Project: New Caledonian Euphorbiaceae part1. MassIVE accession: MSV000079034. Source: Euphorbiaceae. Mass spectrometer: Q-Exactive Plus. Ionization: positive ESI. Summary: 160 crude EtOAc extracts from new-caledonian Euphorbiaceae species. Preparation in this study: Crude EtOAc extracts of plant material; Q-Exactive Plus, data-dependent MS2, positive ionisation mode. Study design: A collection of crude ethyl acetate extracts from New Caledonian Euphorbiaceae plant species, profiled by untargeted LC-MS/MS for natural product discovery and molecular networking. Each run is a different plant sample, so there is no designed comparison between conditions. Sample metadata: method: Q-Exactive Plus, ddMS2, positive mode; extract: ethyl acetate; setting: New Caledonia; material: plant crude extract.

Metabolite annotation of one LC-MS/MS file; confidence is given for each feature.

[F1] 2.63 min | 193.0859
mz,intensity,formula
175.075,100,C11H11O2+ (H2O lost)
147.080,27,C10H11O+ (CH2O2 lost)
193.086,16,C11H13O3+ precursor
176.079,7,
Assignment: 5-Methylmellein, C11H12O3, [M+H]+, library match (level 2). SMILES Cc1ccc(O)c2c1CC(C)OC2=O

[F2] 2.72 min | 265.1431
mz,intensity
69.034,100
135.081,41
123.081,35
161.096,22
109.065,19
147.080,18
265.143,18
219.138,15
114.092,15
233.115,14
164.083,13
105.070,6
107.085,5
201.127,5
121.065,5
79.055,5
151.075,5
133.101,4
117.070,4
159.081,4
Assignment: No confident match or formula.

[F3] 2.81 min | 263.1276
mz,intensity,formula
217.122,100,C14H17O2+ (CH2O2 lost)
245.117,92,C15H17O3+ (H2O lost)
199.111,23,C14H15O+ (CH2O2 + H2O lost)
175.111,23,C12H15O+ (C3H4O3 lost)
189.127,17,C13H17O+ (C2H2O3 lost)
235.134,15,C14H19O3+ (CO lost)
175.075,15,C11H11O2+ (C4H8O2 lost)
227.105,9,
263.126,9,C15H19O4+ precursor
189.091,8,C12H13O2+ (C3H6O2 lost)
171.116,7,C13H15+ (C2H4O4 lost)
135.080,7,
246.120,7,
133.101,6,
161.095,5,
161.058,5,
203.931,5,
159.081,5,
129.069,5,
173.133,5,
147.079,4,
107.086,4,
217.157,4,
218.126,4,
217.088,4,
161.132,4,
Assignment: Level 3: C15H18O4 | [M+H]+ | Psilostachyin B or isomer | C=C1C(=O)OC2C1CCC(C)=C1CCC(=O)OC12C The spectrum does not separate it from CC(C(=O)O)=C1C=CC2(C)CCC(=O)C(C)C2C1=O.

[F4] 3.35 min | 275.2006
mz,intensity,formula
133.101,100,
275.200,81,C18H27O2+ precursor
105.070,61,C8H9+
119.086,60,C9H11+
147.117,59,
81.070,40,C6H9+
93.070,39,C7H9+
91.054,32,C7H7+
107.086,30,C8H11+
145.101,28,
131.086,27,C10H11+
109.102,26,C8H13+
69.070,24,C5H9+
95.086,24,C7H11+
67.055,22,C5H7+
55.055,18,C4H7+
121.102,18,
159.117,11,
257.191,10,C18H25O+ (H2O lost)
161.132,9,
208.883,9,
79.055,8,C6H7+
135.080,8,C9H11O+
173.133,8,
163.111,8,C11H15O+
187.111,7,
149.096,7,C10H13O+
215.106,7,
135.117,7,
117.070,6,C9H9+
215.143,6,
85.065,6,
257.082,6,
226.893,6,
239.181,6,
161.095,6,
Assignment: Lipid FA 18:4;O (C18H28O3, [M+H-H2O]+), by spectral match.

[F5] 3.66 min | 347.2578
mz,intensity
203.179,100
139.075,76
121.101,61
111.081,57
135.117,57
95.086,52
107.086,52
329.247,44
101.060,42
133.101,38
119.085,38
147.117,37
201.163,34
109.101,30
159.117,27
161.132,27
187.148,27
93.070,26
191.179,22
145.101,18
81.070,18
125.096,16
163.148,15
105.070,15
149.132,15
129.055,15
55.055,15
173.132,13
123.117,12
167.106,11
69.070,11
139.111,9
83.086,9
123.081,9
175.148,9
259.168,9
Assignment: Unknown.

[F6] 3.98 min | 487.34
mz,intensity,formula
109.101,100,C8H13+
121.101,95,
189.163,91,
107.086,87,C8H11+
95.086,86,C7H11+
147.117,74,
135.117,71,
133.101,71,
119.085,60,C9H11+
159.117,54,
81.070,52,C6H9+
71.050,50,
145.101,46,
173.132,44,
123.117,44,
187.148,40,
469.334,37,
127.112,36,
161.132,35,
201.127,35,C14H17O+
149.132,35,
171.116,34,C13H15+
203.143,34,C14H19O+
125.096,32,
451.322,31,
175.148,30,
185.132,30,C14H17+
183.117,28,C14H15+
161.096,28,C11H13O+
187.112,28,C13H15O+
93.070,28,C7H9+
99.081,27,
149.096,27,C10H13O+
123.081,27,C8H11O+
199.148,27,C15H19+
69.070,26,
Assignment: Tentative: 11-Anhydro-16-oxoalisol A (C30H46O5, [M+H]+), CC(CC(O)C(O)C(C)(C)O)C1=C2C=CC3C4(C)CCC(=O)C(C)(C)C4CCC3(C)C2(C)CC1=O, or a close isomer.

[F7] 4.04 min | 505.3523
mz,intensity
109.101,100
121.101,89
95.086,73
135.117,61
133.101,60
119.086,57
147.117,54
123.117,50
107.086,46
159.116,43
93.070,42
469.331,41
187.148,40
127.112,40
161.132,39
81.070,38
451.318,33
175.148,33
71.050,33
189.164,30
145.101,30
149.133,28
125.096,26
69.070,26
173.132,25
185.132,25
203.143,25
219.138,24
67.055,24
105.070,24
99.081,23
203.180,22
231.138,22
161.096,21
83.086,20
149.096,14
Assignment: No confident match or formula.

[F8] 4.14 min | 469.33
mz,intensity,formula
301.180,100,C19H25O3+
109.101,77,C8H13+
121.101,72,
107.086,47,C8H11+
95.086,46,C7H11+
119.086,42,C9H11+
133.101,42,
135.117,36,
315.196,34,C20H27O3+
81.070,33,C6H9+
173.132,32,
147.117,32,
127.112,31,C8H15O+
145.101,30,
71.050,29,C4H7O+
69.070,29,C5H9+
123.117,28,
64.091,27,
159.117,26,
451.326,26,
161.133,25,
149.132,25,
99.081,23,C6H11O+
189.164,23,
175.148,21,
187.148,21,
93.070,21,C7H9+
83.086,19,C6H11+
157.101,19,C12H13+
135.080,19,C9H11O+
163.112,18,C11H15O+
201.127,18,C14H17O+
203.143,18,C14H19O+
105.070,18,C8H9+
189.127,18,C13H17O+
131.085,18,C10H11+
Assignment: Best formula C30H44O4 as [M+H]+; not identified further.

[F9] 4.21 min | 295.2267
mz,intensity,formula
81.070,100,C6H9+
67.055,86,C5H7+
111.081,83,
95.086,83,C7H11+
165.127,77,C11H17O+
83.086,72,C6H11+
93.070,65,C7H9+
107.086,64,C8H11+
69.070,60,C5H9+
277.216,51,C18H29O2+ (H2O lost)
85.102,50,C6H13+
121.101,49,
151.112,49,C10H15O+
55.055,48,C4H7+
109.101,47,C8H13+
147.117,47,
79.055,47,C6H7+
63.933,43,
133.101,37,
71.086,35,C5H11+
119.085,35,C9H11+
91.054,34,C7H7+
97.102,32,C7H13+
137.096,31,C9H13O+
95.049,30,C6H7O+
55.018,30,
105.070,29,C8H9+
113.096,28,C7H13O+
97.065,28,C6H9O+
57.070,26,C4H9+
125.096,25,C8H13O+
135.117,25,
99.081,24,C6H11O+
123.117,23,
83.049,23,C5H7O+
149.132,23,
Assignment: C18H30O3, seen as [M+H]+: FA 18:3;O. Only the carbons, unsaturation and extra oxygens of the chain are known.

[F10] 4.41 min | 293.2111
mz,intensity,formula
95.050,100,C6H7O+
149.096,95,C10H13O+
55.055,69,C4H7+
137.096,67,C9H13O+
107.086,65,C8H11+
81.070,59,C6H9+
107.049,50,C7H7O+
93.070,49,C7H9+
67.055,49,C5H7+
79.055,49,C6H7+
151.112,47,
63.944,43,
163.112,42,C11H15O+
95.086,40,C7H11+
119.086,40,C9H11+
109.101,39,C8H13+
121.101,36,
105.070,35,C8H9+
57.071,35,
133.101,34,
125.096,33,C8H13O+
97.101,30,C7H13+
91.055,29,C7H7+
83.086,29,C6H11+
69.070,28,C5H9+
147.117,27,
85.065,27,
275.201,26,C18H27O2+ (H2O lost)
131.086,25,C10H11+
145.101,23,
135.081,20,C9H11O+
177.127,20,C12H17O+
159.117,19,
173.132,19,
191.142,18,
123.080,17,C8H11O+
Assignment: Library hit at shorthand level: FA 18:3;O2 | C18H30O4 | [M+H-H2O]+.

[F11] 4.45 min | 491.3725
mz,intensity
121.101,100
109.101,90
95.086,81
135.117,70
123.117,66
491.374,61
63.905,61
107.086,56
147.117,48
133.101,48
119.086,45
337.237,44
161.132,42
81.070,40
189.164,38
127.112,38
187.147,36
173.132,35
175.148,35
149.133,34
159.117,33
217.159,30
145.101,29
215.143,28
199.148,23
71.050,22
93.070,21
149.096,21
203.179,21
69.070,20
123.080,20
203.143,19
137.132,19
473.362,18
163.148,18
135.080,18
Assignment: No confident match or formula.

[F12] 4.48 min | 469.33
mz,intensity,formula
109.101,100,C8H13+
121.101,93,
95.086,86,C7H11+
107.086,65,C8H11+
133.101,61,
135.117,60,
119.086,58,C9H11+
147.117,53,
159.117,52,
189.164,48,
71.050,47,
123.117,46,
173.132,43,
161.133,42,
175.148,40,
81.070,39,C6H9+
145.101,39,
69.070,38,C5H9+
127.112,37,
149.133,36,
451.322,35,C30H43O3+ (H2O lost)
135.081,34,C9H11O+
203.143,32,
93.070,31,C7H9+
201.128,29,
187.148,29,
105.070,27,C8H9+
99.081,27,
171.117,27,C13H15+
469.333,26,C30H45O4+ precursor
189.127,26,
123.081,26,C8H11O+
125.096,26,
185.132,25,
161.096,25,C11H13O+
157.101,25,C12H13+
Assignment: C30H44O4, [M+H]+: CC1(C(=O)O)CCC2(C)CCC3(C)C(=C2C1)CC(=O)C1C2(C)CCC(=O)C(C)(C)C2CCC13C or an isomer (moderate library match).

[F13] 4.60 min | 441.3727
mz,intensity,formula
121.101,100,
109.101,96,C8H13+
95.086,92,C7H11+
135.117,84,
127.112,76,
107.086,69,C8H11+
123.117,63,
229.195,63,
133.101,58,
147.117,58,
161.133,57,
81.070,55,C6H9+
119.086,55,C9H11+
159.117,50,
149.132,47,
173.133,45,
241.195,44,
187.148,43,
71.050,41,
69.070,37,C5H9+
201.164,36,C15H21+
189.164,35,
185.132,33,
175.148,33,
145.101,33,
63.962,32,
215.179,30,
163.148,30,C12H19+
97.102,29,
93.070,28,C7H9+
137.132,27,
255.210,26,
203.179,25,
171.117,23,C13H15+
199.148,23,C15H19+
125.096,22,
Assignment: Level 3: C30H52O4 | [M+H-2H2O]+ | Protopanaxatriol or isomer | CC(C)=CCCC(C)(O)C1CCC2(C)C1C(O)CC1C3(C)CCC(O)C(C)(C)C3C(O)CC12C

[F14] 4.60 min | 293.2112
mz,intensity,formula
95.049,100,C6H7O+
151.112,49,
163.112,43,C11H15O+
81.070,26,C6H9+
149.096,25,C10H13O+
95.086,24,C7H11+
107.086,21,C8H11+
293.208,20,C18H29O3+ precursor
64.013,18,
93.070,18,C7H9+
55.055,17,C4H7+
79.055,16,C6H7+
145.101,14,
111.081,14,C7H11O+
83.086,14,C6H11+
119.086,13,C9H11+
121.101,13,
67.055,13,C5H7+
109.101,12,C8H13+
223.132,12,C13H19O3+ (C5H10 lost)
135.117,11,
69.070,10,C5H9+
133.101,10,
109.065,10,C7H9O+
91.055,9,C7H7+
177.127,9,C12H17O+
105.070,9,C8H9+
123.081,9,C8H11O+
97.102,9,C7H13+
275.201,9,C18H27O2+ (H2O lost)
159.117,9,
121.065,8,C8H9O+
107.049,8,C7H7O+
147.080,8,C10H11O+
205.123,8,C13H17O2+ (C5H12O lost)
55.018,7,C3H3O+
Assignment: C18H30O4, seen as [M+H-H2O]+: FA 18:3;O2.

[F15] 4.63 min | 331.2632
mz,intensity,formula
95.086,100,C7H11+
121.101,81,
109.101,70,C8H13+
135.117,65,
107.086,59,C8H11+
81.070,54,C6H9+
133.101,51,
191.179,48,
123.117,46,
175.148,46,
189.163,44,
147.117,44,
161.132,42,
119.085,40,C9H11+
149.132,39,
331.262,36,C22H35O2+ precursor
101.060,34,
93.070,33,C7H9+
69.070,29,
137.133,26,C10H17+
105.070,24,C8H9+
163.148,23,C12H19+
231.211,21,
177.163,19,
203.180,19,C15H23+
137.096,19,
83.086,17,C6H11+
217.195,16,C16H25+
127.075,14,
97.101,14,C7H13+
55.055,14,
123.080,13,
67.055,12,
261.185,12,C17H25O2+ (C5H10 lost)
181.122,12,
99.044,12,
Assignment: [M+H]+ of C22H34O2. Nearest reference: FA 22:5; the fit is partial.

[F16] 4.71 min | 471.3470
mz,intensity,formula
109.101,100,C8H13+
95.086,67,C7H11+
121.101,61,
119.086,58,C9H11+
135.117,57,
133.101,54,
107.086,50,C8H11+
175.148,46,
63.942,44,
231.138,40,
187.148,39,
147.117,39,
159.117,37,
189.164,37,
127.112,36,
123.117,34,
71.050,33,
471.349,33,C30H47O4+ precursor
81.070,33,C6H9+
145.101,33,
453.340,31,
161.132,28,
137.096,27,
93.070,27,C7H9+
249.148,26,
185.133,25,
161.096,25,C11H13O+
149.132,25,
173.133,25,
171.117,24,
201.128,24,
69.071,21,C5H9+
435.327,19,
99.081,19,
149.096,19,C10H13O+
201.164,19,
Assignment: [M+H]+ of C30H46O4. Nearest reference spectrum enoxolone, CC1(C(=O)O)CCC2(C)CCC3(C)C(=CC(=O)C4C5(C)CCC(O)C(C)(C)C5CCC43C)C2C1; the fit is partial, so an isomer is as likely. Ambiguous: CC1(C(=O)O)CCC2(C)CCC3(C)C(=C2C1)CC(=O)C1C2(C)CCC(O)C(C)(C)C2CCC13C fits too.

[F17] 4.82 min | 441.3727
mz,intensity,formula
95.086,100,C7H11+
109.101,99,C8H13+
135.117,89,
121.101,88,
107.086,72,C8H11+
147.117,68,
133.101,64,
161.132,60,
119.086,58,C9H11+
81.070,56,C6H9+
123.117,53,
149.132,48,
187.148,46,
173.132,45,
189.164,39,
127.112,39,
175.148,38,
159.117,36,
201.164,36,C15H21+
203.179,32,C15H23+
93.070,31,C7H9+
145.101,31,
63.897,30,
83.086,28,C6H11+
69.070,27,C5H9+
163.148,27,C12H19+
215.179,25,C16H23+
137.132,25,C10H17+
191.179,24,C14H23+
97.102,24,
105.070,21,C8H9+
71.050,20,
125.096,20,C8H13O+
171.116,20,C13H15+
97.065,18,
185.132,18,
Assignment: [M+H]+, C30H48O2, CC(C)(O)C1CCC2(C)C1CCC1(C)C2CCC2C3(C)C(=O)C=CC(C)(C)C3CCC21C, 22-Hydoxy-2-hopen-1-one [level 2]

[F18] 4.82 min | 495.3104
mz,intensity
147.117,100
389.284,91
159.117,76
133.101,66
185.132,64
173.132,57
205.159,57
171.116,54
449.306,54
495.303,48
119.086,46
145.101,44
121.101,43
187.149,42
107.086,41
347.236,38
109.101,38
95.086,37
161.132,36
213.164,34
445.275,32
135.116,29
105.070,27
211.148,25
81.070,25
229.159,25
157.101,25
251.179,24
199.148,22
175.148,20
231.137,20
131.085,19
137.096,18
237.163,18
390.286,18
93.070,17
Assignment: No annotation.
